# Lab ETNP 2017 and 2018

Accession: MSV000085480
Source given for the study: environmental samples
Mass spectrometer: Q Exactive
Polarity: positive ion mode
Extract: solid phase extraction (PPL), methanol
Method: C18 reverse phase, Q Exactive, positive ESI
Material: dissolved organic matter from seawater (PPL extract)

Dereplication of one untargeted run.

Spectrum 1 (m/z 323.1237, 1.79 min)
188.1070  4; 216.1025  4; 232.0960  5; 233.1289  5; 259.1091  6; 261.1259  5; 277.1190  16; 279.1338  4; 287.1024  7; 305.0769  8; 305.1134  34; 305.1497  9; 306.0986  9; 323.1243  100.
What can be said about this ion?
Ion formula C15H19N2O6+; adduct and structure open. (p = 0.99).
Peak assignments: 188.1070 = C12H14NO+; 216.1025 = C13H14NO2+; 232.0960 = C13H14NO3+ loss of C2H5NO3; 233.1289 = C13H17N2O2+ loss of C2H2O4; 277.1190 = C14H17N2O4+ loss of CH2O2; 279.1338 = C14H19N2O4+ loss of CO2; 287.1024 = C15H15N2O4+ loss of 2 H2O; 305.1134 = C15H17N2O5+ loss of H2O; 323.1243 = C15H19N2O6+ (precursor)

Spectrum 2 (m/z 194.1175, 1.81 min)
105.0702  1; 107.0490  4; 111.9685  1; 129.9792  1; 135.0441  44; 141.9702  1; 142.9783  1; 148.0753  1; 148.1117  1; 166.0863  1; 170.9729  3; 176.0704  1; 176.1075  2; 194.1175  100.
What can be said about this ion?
Ion formula C11H16NO2+; adduct and structure open. (p = 1.00).
Peak assignments: 107.0490 = C7H7O+ loss of C4H9NO; 135.0441 = C8H7O2+ loss of C3H9N; 194.1175 = C11H16NO2+ (precursor)

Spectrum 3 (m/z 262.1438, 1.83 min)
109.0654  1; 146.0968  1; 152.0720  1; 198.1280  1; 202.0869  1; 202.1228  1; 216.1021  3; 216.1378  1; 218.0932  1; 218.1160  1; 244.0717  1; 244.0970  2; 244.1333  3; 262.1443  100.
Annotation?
Ion formula C15H20NO3+; adduct and structure open. (p = 1.00).
Peak assignments: 109.0654 = C7H9O+; 146.0968 = C10H12N+; 198.1280 = C14H16N+ loss of CH2O2 + H2O; 202.0869 = C12H12NO2+ loss of C3H8O; 202.1228 = C13H16NO+ loss of C2H4O2; 216.1021 = C13H14NO2+ loss of C2H6O; 216.1378 = C14H18NO+ loss of CH2O2; 218.0932 = C13H14O3+•; 244.1333 = C15H18NO2+ loss of H2O; 262.1443 = C15H20NO3+ (precursor)

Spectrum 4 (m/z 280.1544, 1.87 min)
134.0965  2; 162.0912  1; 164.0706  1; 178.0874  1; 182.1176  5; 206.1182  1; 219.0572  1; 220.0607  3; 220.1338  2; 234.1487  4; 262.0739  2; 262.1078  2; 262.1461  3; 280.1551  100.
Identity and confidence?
Ion formula C15H22NO4+; adduct and structure open. (p = 0.98).
Peak assignments: 134.0965 = C9H12N+; 162.0912 = C10H12NO+; 164.0706 = C9H10NO2+; 178.0874 = C10H12NO2+; 182.1176 = C10H16NO2+ loss of C5H6O2; 206.1182 = C12H16NO2+ loss of C3H6O2; 220.1338 = C13H18NO2+ loss of C2H4O2; 234.1487 = C14H20NO2+ loss of CH2O2; 280.1551 = C15H22NO4+ (precursor)

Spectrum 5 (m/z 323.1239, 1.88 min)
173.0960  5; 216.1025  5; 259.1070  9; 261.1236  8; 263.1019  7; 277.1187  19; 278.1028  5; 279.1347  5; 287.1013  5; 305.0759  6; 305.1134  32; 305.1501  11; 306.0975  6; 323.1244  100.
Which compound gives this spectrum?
Ion formula C15H19N2O6+; adduct and structure open. (p = 0.99).
Peak assignments: 173.0960 = C12H13O+; 216.1025 = C13H14NO2+; 259.1070 = C14H15N2O3+ loss of CH2O2 + H2O; 261.1236 = C14H17N2O3+ loss of CH2O3; 263.1019 = C13H15N2O4+ loss of C2H4O2; 277.1187 = C14H17N2O4+ loss of CH2O2; 278.1028 = C14H16NO5+ loss of CH3NO; 279.1347 = C14H19N2O4+ loss of CO2; 305.1134 = C15H17N2O5+ loss of H2O; 306.0975 = C15H16NO6+ loss of NH3; 323.1244 = C15H19N2O6+ (precursor)

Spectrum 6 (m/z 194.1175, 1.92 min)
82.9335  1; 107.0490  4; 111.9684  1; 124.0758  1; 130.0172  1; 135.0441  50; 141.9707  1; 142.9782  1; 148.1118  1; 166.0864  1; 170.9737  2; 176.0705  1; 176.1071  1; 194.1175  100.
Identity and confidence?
Ion formula C11H16NO2+; adduct and structure open. (p = 1.00).
Peak assignments: 107.0490 = C7H7O+ loss of C4H9NO; 135.0441 = C8H7O2+ loss of C3H9N; 194.1175 = C11H16NO2+ (precursor)

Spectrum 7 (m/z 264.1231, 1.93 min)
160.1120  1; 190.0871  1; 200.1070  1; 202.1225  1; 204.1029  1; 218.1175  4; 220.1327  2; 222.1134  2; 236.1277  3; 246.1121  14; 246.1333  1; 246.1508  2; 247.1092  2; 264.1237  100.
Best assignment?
Ion formula C14H18NO4+; adduct and structure open. (p = 1.00).
Peak assignments: 160.1120 = C11H14N+; 190.0871 = C11H12NO2+ loss of C3H6O2; 200.1070 = C13H14NO+ loss of CH2O2 + H2O; 202.1225 = C13H16NO+ loss of CH2O3; 204.1029 = C12H14NO2+ loss of C2H4O2; 218.1175 = C13H16NO2+ loss of CH2O2; 220.1327 = C13H18NO2+ loss of CO2; 222.1134 = C12H16NO3+ loss of C2H2O; 236.1277 = C13H18NO3+ loss of CO; 246.1121 = C14H16NO3+ loss of H2O; 264.1237 = C14H18NO4+ (precursor)

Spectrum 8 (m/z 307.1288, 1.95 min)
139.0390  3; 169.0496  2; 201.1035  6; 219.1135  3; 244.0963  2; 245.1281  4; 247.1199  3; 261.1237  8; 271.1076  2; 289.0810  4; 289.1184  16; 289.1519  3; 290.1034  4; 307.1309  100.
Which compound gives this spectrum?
Ion formula C15H19N2O5+; adduct and structure open. (p = 0.99).
Peak assignments: 139.0390 = C7H7O3+; 169.0496 = C8H9O4+; 219.1135 = C12H15N2O2+ loss of C3H4O3; 244.0963 = C14H14NO3+ loss of CH5NO2; 245.1281 = C14H17N2O2+ loss of CH2O3; 247.1199 = C14H17NO3+•; 261.1237 = C14H17N2O3+ loss of CH2O2; 271.1076 = C15H15N2O3+ loss of 2 H2O; 289.1184 = C15H17N2O4+ loss of H2O; 290.1034 = C15H16NO5+ loss of NH3; 307.1309 = C15H19N2O5+ (precursor)

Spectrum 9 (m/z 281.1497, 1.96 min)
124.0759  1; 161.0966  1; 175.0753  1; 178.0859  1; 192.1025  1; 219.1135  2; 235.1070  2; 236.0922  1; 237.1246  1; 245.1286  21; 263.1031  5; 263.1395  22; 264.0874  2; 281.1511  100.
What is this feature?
Ion formula C14H21N2O4+; adduct and structure open. (p = 0.99).
Peak assignments: 124.0759 = C7H10NO+; 161.0966 = C11H13O+; 175.0753 = C11H11O2+; 178.0859 = C10H12NO2+; 192.1025 = C11H14NO2+ loss of C3H7NO2; 219.1135 = C12H15N2O2+ loss of C2H6O2; 235.1070 = C12H15N2O3+ loss of C2H6O; 236.0922 = C12H14NO4+ loss of C2H7N; 245.1286 = C14H17N2O2+ loss of 2 H2O; 263.1395 = C14H19N2O3+ loss of H2O; 281.1511 = C14H21N2O4+ (precursor)
Candidates for C14H20N2O4 [M+H]+, with the chance of each: NCCCC(NC(Cc1ccccc1)C(=O)O)C(=O)O: 0.15; 2,5-bis(propylamino)terephthalic acid, CCCNc1cc(C(=O)O)c(NCCC)cc1C(=O)O: 0.09; something else: 0.76

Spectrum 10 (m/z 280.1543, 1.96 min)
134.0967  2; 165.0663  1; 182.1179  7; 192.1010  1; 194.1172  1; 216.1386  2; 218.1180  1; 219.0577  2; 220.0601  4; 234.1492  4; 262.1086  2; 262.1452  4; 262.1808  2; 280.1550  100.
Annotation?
Ion formula C15H22NO4+; adduct and structure open. (p = 0.98).
Peak assignments: 134.0967 = C9H12N+; 182.1179 = C10H16NO2+ loss of C5H6O2; 194.1172 = C11H16NO2+ loss of C4H6O2; 216.1386 = C14H18NO+ loss of CH2O2 + H2O; 218.1180 = C13H16NO2+ loss of C2H6O2; 234.1492 = C14H20NO2+ loss of CH2O2; 280.1550 = C15H22NO4+ (precursor)

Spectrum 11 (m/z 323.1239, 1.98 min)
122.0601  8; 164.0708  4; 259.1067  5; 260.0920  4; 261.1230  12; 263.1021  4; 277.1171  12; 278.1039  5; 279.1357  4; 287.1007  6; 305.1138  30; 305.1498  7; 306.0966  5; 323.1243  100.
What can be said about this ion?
Ion formula C15H19N2O6+; adduct and structure open. (p = 1.00).
Peak assignments: 122.0601 = C7H8NO+; 164.0708 = C9H10NO2+; 260.0920 = C14H14NO4+ loss of CH5NO2; 261.1230 = C14H17N2O3+ loss of CH2O3; 263.1021 = C13H15N2O4+ loss of C2H4O2; 305.1138 = C15H17N2O5+ loss of H2O; 306.0966 = C15H16NO6+ loss of NH3; 323.1243 = C15H19N2O6+ (precursor)

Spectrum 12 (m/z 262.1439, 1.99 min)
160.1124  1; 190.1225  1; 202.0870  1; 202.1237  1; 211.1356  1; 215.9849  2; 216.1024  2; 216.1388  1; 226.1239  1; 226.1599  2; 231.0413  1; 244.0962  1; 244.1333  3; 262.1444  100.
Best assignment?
Ion formula C15H20NO3+; adduct and structure open. (p = 0.98).
Peak assignments: 160.1124 = C11H14N+; 190.1225 = C12H16NO+ loss of C3H4O2; 202.0870 = C12H12NO2+ loss of C3H8O; 202.1237 = C13H16NO+ loss of C2H4O2; 216.1024 = C13H14NO2+ loss of C2H6O; 216.1388 = C14H18NO+ loss of CH2O2; 244.1333 = C15H18NO2+ loss of H2O; 262.1444 = C15H20NO3+ (precursor)
Candidates for C15H19NO3 [M+H]+, with the chance of each: CC1=C2C3OC(=O)C(C)C3CCC2(C)C=CC1=NO: 0.26; Cc1c(CO)c2c(c3c1C(C)CC3C)NC(=O)C2O (in silico): 0.03; something else: 0.71

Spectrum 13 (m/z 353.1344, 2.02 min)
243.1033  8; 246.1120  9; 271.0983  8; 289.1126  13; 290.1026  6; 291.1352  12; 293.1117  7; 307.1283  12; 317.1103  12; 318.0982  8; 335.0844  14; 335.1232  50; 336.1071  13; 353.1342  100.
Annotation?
Ion formula C16H21N2O7+; adduct and structure open. (p = 0.96).
Peak assignments: 246.1120 = C14H16NO3+; 290.1026 = C15H16NO5+ loss of CH5NO2; 307.1283 = C15H19N2O5+ loss of CH2O2; 318.0982 = C16H16NO6+ loss of H2O + NH3; 335.1232 = C16H19N2O6+ loss of H2O; 336.1071 = C16H18NO7+ loss of NH3; 353.1342 = C16H21N2O7+ (precursor)

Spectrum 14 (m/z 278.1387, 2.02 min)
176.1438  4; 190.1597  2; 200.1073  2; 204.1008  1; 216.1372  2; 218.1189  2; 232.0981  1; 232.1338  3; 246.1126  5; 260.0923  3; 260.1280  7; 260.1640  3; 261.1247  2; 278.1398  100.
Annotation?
Ion formula C15H20NO4+; adduct and structure open. (p = 1.00).
Peak assignments: 176.1438 = C12H18N+; 190.1597 = C13H20N+ loss of C2O4; 200.1073 = C13H14NO+ loss of C2H6O3; 232.1338 = C14H18NO2+ loss of CH2O2; 246.1126 = C14H16NO3+ loss of CH4O; 260.1280 = C15H18NO3+ loss of H2O; 278.1398 = C15H20NO4+ (precursor)

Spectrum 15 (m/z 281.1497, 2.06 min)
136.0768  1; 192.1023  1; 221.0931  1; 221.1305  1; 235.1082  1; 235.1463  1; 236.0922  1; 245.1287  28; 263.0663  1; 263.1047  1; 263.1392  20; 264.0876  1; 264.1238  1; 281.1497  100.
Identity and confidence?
Ion formula C14H21N2O4+; adduct and structure open. (p = 0.99).
Peak assignments: 245.1287 = C14H17N2O2+ loss of 2 H2O; 263.1392 = C14H19N2O3+ loss of H2O; 281.1497 = C14H21N2O4+ (precursor)
Candidates for C14H20N2O4 [M+H]+, with the chance of each: NCCCC(NC(Cc1ccccc1)C(=O)O)C(=O)O: 0.16; 2,5-bis(propylamino)terephthalic acid, CCCNc1cc(C(=O)O)c(NCCC)cc1C(=O)O: 0.09; something else: 0.75

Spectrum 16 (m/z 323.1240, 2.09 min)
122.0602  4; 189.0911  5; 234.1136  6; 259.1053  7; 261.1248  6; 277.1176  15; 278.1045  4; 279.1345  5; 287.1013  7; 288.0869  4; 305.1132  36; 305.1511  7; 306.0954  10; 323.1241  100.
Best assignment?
Ion formula C15H19N2O6+; adduct and structure open. (p = 0.99).
Peak assignments: 122.0602 = C7H8NO+; 189.0911 = C12H13O2+; 234.1136 = C13H16NO3+ loss of C2H3NO3; 259.1053 = C11H17NO6+•; 277.1176 = C14H17N2O4+ loss of CH2O2; 279.1345 = C14H19N2O4+ loss of CO2; 288.0869 = C15H14NO5+ loss of H2O + NH3; 305.1132 = C15H17N2O5+ loss of H2O; 323.1241 = C15H19N2O6+ (precursor)

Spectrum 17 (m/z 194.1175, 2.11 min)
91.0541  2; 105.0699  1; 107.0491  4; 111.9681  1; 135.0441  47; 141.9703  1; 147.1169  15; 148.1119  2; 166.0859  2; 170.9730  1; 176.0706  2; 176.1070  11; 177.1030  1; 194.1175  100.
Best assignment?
Ion formula C11H16NO2+; adduct and structure open. (p = 1.00).
Peak assignments: 107.0491 = C7H7O+ loss of C4H9NO; 135.0441 = C8H7O2+ loss of C3H9N; 148.1119 = C10H14N+ loss of CH2O2; 166.0859 = C9H12NO2+ loss of C2H4; 176.1070 = C11H14NO+ loss of H2O; 194.1175 = C11H16NO2+ (precursor)

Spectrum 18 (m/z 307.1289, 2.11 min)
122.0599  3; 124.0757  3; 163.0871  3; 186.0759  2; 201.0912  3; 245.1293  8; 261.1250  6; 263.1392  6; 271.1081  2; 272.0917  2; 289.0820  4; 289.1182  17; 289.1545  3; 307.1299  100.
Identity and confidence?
Ion formula C15H19N2O5+; adduct and structure open. (p = 1.00).
Peak assignments: 122.0599 = C7H8NO+; 124.0757 = C7H10NO+; 163.0871 = C9H11N2O+; 186.0759 = C8H12NO4+; 201.0912 = C13H13O2+; 245.1293 = C14H17N2O2+ loss of CH2O3; 263.1392 = C14H19N2O3+ loss of CO2; 271.1081 = C15H15N2O3+ loss of 2 H2O; 272.0917 = C15H14NO4+ loss of H2O + NH3; 289.1182 = C15H17N2O4+ loss of H2O; 307.1299 = C15H19N2O5+ (precursor)

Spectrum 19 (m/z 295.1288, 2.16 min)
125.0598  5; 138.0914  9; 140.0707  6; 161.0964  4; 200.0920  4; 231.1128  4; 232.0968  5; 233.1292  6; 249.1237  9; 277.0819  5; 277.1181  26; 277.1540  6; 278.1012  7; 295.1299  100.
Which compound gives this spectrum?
Ion formula C14H19N2O5+; adduct and structure open. (p = 1.00).
Peak assignments: 125.0598 = C7H9O2+; 138.0914 = C8H12NO+; 140.0707 = C7H10NO2+; 161.0964 = C11H13O+; 200.0920 = C9H14NO4+ loss of C5H5NO; 231.1128 = C13H15N2O2+ loss of CH2O2 + H2O; 232.0968 = C13H14NO3+ loss of CH5NO2; 233.1292 = C13H17N2O2+ loss of CH2O3; 249.1237 = C13H17N2O3+ loss of CH2O2; 277.1181 = C14H17N2O4+ loss of H2O; 295.1299 = C14H19N2O5+ (precursor)

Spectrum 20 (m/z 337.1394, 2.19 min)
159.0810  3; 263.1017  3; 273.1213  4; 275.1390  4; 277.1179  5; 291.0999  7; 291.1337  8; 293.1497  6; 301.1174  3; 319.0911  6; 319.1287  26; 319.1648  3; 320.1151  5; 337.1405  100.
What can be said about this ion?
Ion formula probably C16H21N2O6+. (p = 0.85).
Peak assignments: 159.0810 = C11H11O+; 273.1213 = C12H19NO6+•; 275.1390 = C15H19N2O3+ loss of CH2O3; 277.1179 = C14H17N2O4+ loss of C2H4O2; 291.1337 = C15H19N2O4+ loss of CH2O2; 293.1497 = C15H21N2O4+ loss of CO2; 319.1287 = C16H19N2O5+ loss of H2O; 337.1405 = C16H21N2O6+ (precursor)
